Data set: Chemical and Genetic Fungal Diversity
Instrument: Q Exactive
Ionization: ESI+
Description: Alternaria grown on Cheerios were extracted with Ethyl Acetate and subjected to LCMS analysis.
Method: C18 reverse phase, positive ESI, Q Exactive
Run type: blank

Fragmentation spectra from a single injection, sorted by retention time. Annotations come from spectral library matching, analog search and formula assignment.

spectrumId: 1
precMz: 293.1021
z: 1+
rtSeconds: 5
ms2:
- [201.091, 7, "C13H13O2+ loss of C2H4O4"]
- [211.075, 4, "C14H11O2+ loss of CH6O4"]
- [213.091, 6, "C14H13O2+ loss of CH4O4"]
- [229.086, 24, "C14H13O3+ loss of CH2O2 + H2O"]
- [231.102, 5, "C14H15O3+ loss of CH2O3"]
- [239.070, 7, "C15H11O3+ loss of 3 H2O"]
- [257.081, 100, "C15H13O4+ loss of 2 H2O"]
- [258.084, 8]
- [275.091, 33, "C15H15O5+ loss of H2O"]
- [293.102, 4, "C15H17O6+ (precursor)"]
Interpretation: [M+H]+ of Altenuene (C15H16O6); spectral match. Oc1cc(OC)cc2c1C(=O)OC1(C)CC(O)C(O)C=C21

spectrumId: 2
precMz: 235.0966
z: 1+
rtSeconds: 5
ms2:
- [95.085, 11, "C7H11+"]
- [161.096, 19, "C11H13O+ loss of C2H2O3"]
- [175.075, 33, "C11H11O2+ loss of C2H4O2"]
- [185.060, 16, "C12H9O2+ loss of CH6O2"]
- [189.091, 34, "C12H13O2+ loss of CH2O2"]
- [191.070, 32, "C11H11O3+ loss of C2H4O"]
- [193.049, 15, "C10H9O4+ loss of C3H6"]
- [207.065, 16, "C11H11O4+ loss of C2H4"]
- [217.086, 100, "C13H13O3+ loss of H2O"]
- [235.096, 69, "C13H15O4+ (precursor)"]
Interpretation: C13H15O4+; most likely C13H14O4 as [M+H]+. No structure assigned.

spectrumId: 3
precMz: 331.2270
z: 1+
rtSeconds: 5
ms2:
- [81.070, 40, "C6H9+"]
- [95.049, 52, "C6H7O+"]
- [95.085, 47, "C7H11+"]
- [109.101, 100, "C8H13+"]
- [123.044, 47, "C7H7O2+"]
- [135.117, 40, "C10H15+"]
- [141.055, 47, "C7H9O3+"]
- [295.205, 42, "C21H27O+ loss of 2 H2O"]
- [313.216, 61, "C21H29O2+ loss of H2O"]
- [331.226, 64, "C21H31O3+ (precursor)"]
Interpretation: The ion is C21H31O3+. Class: Prenol lipids.

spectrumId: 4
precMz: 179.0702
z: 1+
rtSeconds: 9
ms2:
- [67.054, 53, "C5H7+"]
- [81.070, 100, "C6H9+ loss of C4H2O3"]
- [95.085, 98, "C7H11+ loss of C3O3"]
- [105.070, 55, "C8H9+ loss of C2H2O3"]
- [120.044, 69]
- [133.065, 53, "C9H9O+ loss of CH2O2"]
- [133.101, 46]
- [161.060, 61, "C10H9O2+ loss of H2O"]
- [161.132, 92]
- [179.070, 88, "C10H11O3+ (precursor)"]
Interpretation: The ion is C10H11O3+.

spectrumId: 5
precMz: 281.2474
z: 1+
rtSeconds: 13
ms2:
- [57.070, 38, "C4H9+"]
- [69.070, 100, "C5H9+"]
- [81.070, 59, "C6H9+"]
- [83.085, 90, "C6H11+"]
- [95.086, 55, "C7H11+"]
- [97.101, 100, "C7H13+"]
- [109.101, 44, "C8H13+"]
- [111.117, 53, "C8H15+"]
- [245.226, 77, "C18H29+ loss of 2 H2O"]
- [263.237, 62, "C18H31O+ loss of H2O"]
Interpretation: The ion is C18H33O2+. Class: Fatty Acyls.

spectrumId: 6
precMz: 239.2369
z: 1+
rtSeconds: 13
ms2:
- [57.070, 100, "C4H9+"]
- [67.054, 28, "C5H7+"]
- [69.070, 22, "C5H9+"]
- [71.086, 82, "C5H11+"]
- [81.070, 38, "C6H9+"]
- [83.086, 31, "C6H11+"]
- [85.101, 38, "C6H13+"]
- [95.086, 59, "C7H11+"]
- [109.101, 26, "C8H13+"]
- [198.113, 49]
Interpretation: The ion is C16H31O+.

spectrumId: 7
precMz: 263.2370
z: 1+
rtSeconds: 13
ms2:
- [67.054, 29, "C5H7+"]
- [81.070, 52, "C6H9+"]
- [95.085, 55, "C7H11+"]
- [109.101, 43, "C8H13+"]
- [121.101, 16, "C9H13+"]
- [123.117, 20, "C9H15+"]
- [133.101, 20, "C10H13+"]
- [147.117, 16, "C11H15+"]
- [245.226, 60, "C18H29+ loss of H2O"]
- [263.237, 100, "C18H31O+ (precursor)"]
Interpretation: The ion is C18H31O+. Class: Fatty Acyls.

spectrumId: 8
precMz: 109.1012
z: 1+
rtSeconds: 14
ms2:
- [53.039, 4]
- [55.055, 6, "C4H7+ loss of C4H6"]
- [67.054, 100, "C5H7+ loss of C3H6"]
- [68.058, 4]
- [79.054, 4, "C6H7+ loss of C2H6"]
- [81.033, 3]
- [81.070, 26, "C6H9+ loss of C2H4"]
- [87.004, 5]
- [107.085, 3]
- [109.101, 81, "C8H13+ (precursor)"]
Interpretation: The ion is C8H13+. May be an in-source fragment.

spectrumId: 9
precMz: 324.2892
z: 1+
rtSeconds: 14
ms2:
- [62.060, 100, "C2H8NO+"]
- [67.054, 7, "C5H7+"]
- [69.070, 8, "C5H9+"]
- [81.070, 12, "C6H9+"]
- [85.028, 22, "C4H5O2+"]
- [95.085, 12, "C7H11+"]
- [127.039, 20]
- [145.049, 11]
- [276.996, 13]
- [324.289, 19, "C20H38NO2+ (precursor)"]
Interpretation: [M+H]+ of NAE 18:2, C20H37NO2 (rule-based lipid annotation). The chain is known only by its carbons and double bonds.

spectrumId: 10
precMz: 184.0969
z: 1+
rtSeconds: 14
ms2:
- [84.081, 59, "C5H10N+"]
- [102.091, 12, "C5H12NO+ loss of C4H2O2"]
- [123.117, 9]
- [125.060, 33, "C7H9O2+ loss of C2H5NO"]
- [128.107, 19, "C7H14NO+ loss of C2O2"]
- [139.075, 44, "C8H11O2+ loss of CH3NO"]
- [151.073, 17]
- [166.086, 11, "C9H12NO2+ loss of H2O"]
- [167.070, 24, "C9H11O3+ loss of NH3"]
- [184.097, 100, "C9H14NO3+ (precursor)"]
Interpretation: The ion is C9H14NO3+.

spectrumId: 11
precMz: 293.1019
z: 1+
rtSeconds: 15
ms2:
- [123.055, 59]
- [125.060, 24, "C7H9O2+"]
- [139.039, 22, "C7H7O3+"]
- [141.055, 17, "C7H9O3+"]
- [153.054, 19, "C8H9O3+"]
- [184.170, 13]
- [193.138, 13]
- [229.086, 23, "C14H13O3+ loss of CH2O2 + H2O"]
- [257.081, 100, "C15H13O4+ loss of 2 H2O"]
- [275.091, 34, "C15H15O5+ loss of H2O"]
Interpretation: C15H17O6+; most likely C15H16O6 as [M+H]+. No structure assigned.
Chance of each structure for C15H16O6 [M+H]+: Altenuene, COc1cc(O)c2c(c1)C1=CC(O)C(O)CC1(C)OC2=O, p=0.14 | other, p=0.86

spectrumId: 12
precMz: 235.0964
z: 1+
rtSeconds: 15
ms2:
- [123.117, 11]
- [161.096, 21, "C11H13O+ loss of C2H2O3"]
- [174.067, 12, "C11H10O2+•"]
- [175.075, 34, "C11H11O2+ loss of C2H4O2"]
- [185.060, 19, "C12H9O2+ loss of CH6O2"]
- [189.091, 39, "C12H13O2+ loss of CH2O2"]
- [191.070, 32, "C11H11O3+ loss of C2H4O"]
- [193.138, 16]
- [217.086, 100, "C13H13O3+ loss of H2O"]
- [235.097, 67, "C13H15O4+ (precursor)"]
Interpretation: C13H15O4+; most likely C13H14O4 as [M+H]+. No structure assigned.

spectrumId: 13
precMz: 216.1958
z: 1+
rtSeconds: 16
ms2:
- [76.076, 21, "C3H10NO+"]
- [84.081, 1]
- [85.065, 2, "C5H9O+"]
- [116.107, 38, "C6H14NO+"]
- [117.110, 1]
- [123.117, 2, "C9H15+ loss of C3H11NO2"]
- [139.073, 2]
- [159.065, 1]
- [160.133, 1]
- [216.196, 100, "C12H26NO2+ (precursor)"]
Interpretation: C12H26NO2+; most likely C12H25NO2 as [M+H]+. No structure assigned.
Chance of each structure for C12H25NO2 [M+H]+: 1-(2-hydroxypropyl)-2,2,6,6-tetramethylpiperidin-4-ol, CC(O)CN1C(C)(C)CC(O)CC1(C)C, p=0.30 | 1-(3-hydroxypropyl)-2,2,6,6-tetramethylpiperidin-4-ol, CC1(C)CC(O)CC(C)(C)N1CCCO (in silico), p=0.08 | 1-(2-methoxyethyl)-2,2,6,6-tetramethylpiperidin-4-ol, COCCN1C(C)(C)CC(O)CC1(C)C, p=0.04 | other, p=0.58

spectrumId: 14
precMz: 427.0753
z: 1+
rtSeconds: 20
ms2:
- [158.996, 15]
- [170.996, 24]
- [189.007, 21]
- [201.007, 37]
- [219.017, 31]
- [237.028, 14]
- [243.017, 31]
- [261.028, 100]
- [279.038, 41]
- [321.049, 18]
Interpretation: Not annotated.

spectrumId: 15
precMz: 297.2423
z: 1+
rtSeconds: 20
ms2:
- [67.054, 53, "C5H7+"]
- [69.070, 45, "C5H9+"]
- [71.086, 76, "C5H11+"]
- [81.070, 100, "C6H9+"]
- [95.085, 86, "C7H11+"]
- [97.101, 45, "C7H13+"]
- [99.080, 69, "C6H11O+"]
- [109.101, 58, "C8H13+"]
- [135.117, 40, "C10H15+"]
- [279.232, 88, "C18H31O2+ loss of H2O"]
Interpretation: The ion is C18H33O3+.

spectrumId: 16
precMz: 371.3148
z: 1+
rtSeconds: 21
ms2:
- [55.054, 11, "C4H7+"]
- [57.070, 20, "C4H9+"]
- [71.086, 28, "C5H11+"]
- [83.049, 7, "C5H7O+"]
- [85.028, 4]
- [101.060, 56, "C5H9O2+"]
- [111.044, 48, "C6H7O2+"]
- [129.055, 82, "C6H9O3+"]
- [147.065, 100, "C6H11O4+"]
- [288.052, 4]
Interpretation: Tentative: Di(2-ethylhexyl) adipate (C22H42O4, [M+H]+), C(C)C(CCCC)COC(=O)CCCCC(=O)OCC(CC)CCCC, or a close isomer.

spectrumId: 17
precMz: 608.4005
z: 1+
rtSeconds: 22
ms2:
- [55.018, 7, "C3H3O+"]
- [58.065, 11, "C3H8N+"]
- [114.055, 22, "C5H8NO2+"]
- [157.098, 41, "C7H13N2O2+"]
- [166.122, 7, "C10H16NO+"]
- [194.117, 100, "C11H16NO2+"]
- [368.257, 20]
- [453.307, 45, "C23H41N4O5+"]
- [481.303, 32]
- [608.400, 8, "C31H54N5O7+ (precursor)"]
Interpretation: C31H54N5O7+; most likely C31H53N5O7 as [M+H]+. No structure assigned. Class: Peptidomimetics.
Chance of each structure for C31H53N5O7 [M+H]+: CCC(C)C1NC(=O)C2CCCN2C(=O)C(C(C)CC)OC(=O)CCNC(=O)C(C)N(C)C(=O)C(C(C)CC)N(C)C1=O, p=0.07 | CCC(C)C1N=C(O)C2CCCN2C(=O)C(CC(C)C)OC(=O)CCN=C(O)C(C)N(C)C(=O)C(C(C)CC)N(C)C1=O, p=0.06 | other, p=0.87

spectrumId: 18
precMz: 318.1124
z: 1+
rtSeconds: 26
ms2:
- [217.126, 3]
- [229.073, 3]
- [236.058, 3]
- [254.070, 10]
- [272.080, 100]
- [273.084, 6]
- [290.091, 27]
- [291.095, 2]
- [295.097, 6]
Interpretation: Not annotated.

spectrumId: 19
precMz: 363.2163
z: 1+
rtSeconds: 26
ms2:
- [81.070, 47, "C6H9+"]
- [95.049, 41, "C6H7O+"]
- [107.085, 60, "C8H11+"]
- [123.044, 95, "C7H7O2+"]
- [223.169, 51, "C14H23O2+"]
- [272.081, 48]
- [309.184, 48, "C21H25O2+ loss of 3 H2O"]
- [327.195, 66, "C21H27O3+ loss of 2 H2O"]
- [345.205, 94, "C21H29O4+ loss of H2O"]
- [363.216, 100, "C21H31O5+ (precursor)"]
Interpretation: C21H31O5+; most likely C21H30O5 as [M+H]+. No structure assigned.
Chance of each structure for C21H30O5 [M+H]+: Tricycloalternarene K, CC(CCCC(C)C1=CCC2(C)OC3=C(CC12)C(=O)CCC3O)C(=O)O, p=0.08 | CC(CCCC(C)C1=CCC2(C)OC3=C(CC12)C(=O)C(O)CC3)C(=O)O, p=0.04 | CC(C=O)=CCCC(C)C1=CCC(C)(O)C1CC1=C(O)CCC(O)C1=O, p=0.03 | other, p=0.85

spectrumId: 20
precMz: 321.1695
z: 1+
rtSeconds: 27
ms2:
- [123.044, 33, "C7H7O2+"]
- [163.112, 78, "C11H15O+"]
- [180.993, 33]
- [181.122, 48, "C11H17O2+"]
- [257.081, 40]
- [257.153, 33, "C17H21O2+ loss of CH2O2 + H2O"]
- [267.138, 42, "C18H19O2+ loss of 3 H2O"]
- [285.148, 68, "C18H21O3+ loss of 2 H2O"]
- [303.159, 66, "C18H23O4+ loss of H2O"]
- [321.170, 100, "C18H25O5+ (precursor)"]
Interpretation: C18H25O5+; most likely C18H24O5 as [M+H]+. No structure assigned.
Chance of each structure for C18H24O5 [M+H]+: CC12CCC3C(CCC4(O)C(O)C(=O)C=CC34O)C1CCC2=O, p=0.04 | Tricycloalternarene L, CC(CCC(=O)O)C1=CCC2(C)OC3=C(CC12)C(=O)CCC3O, p=0.03 | Tricycloalternarene a, CC(CCC(=O)O)C1=CCC2(C)OC3=C(CC12)C(=O)C(O)CC3, p=0.03 | other, p=0.90
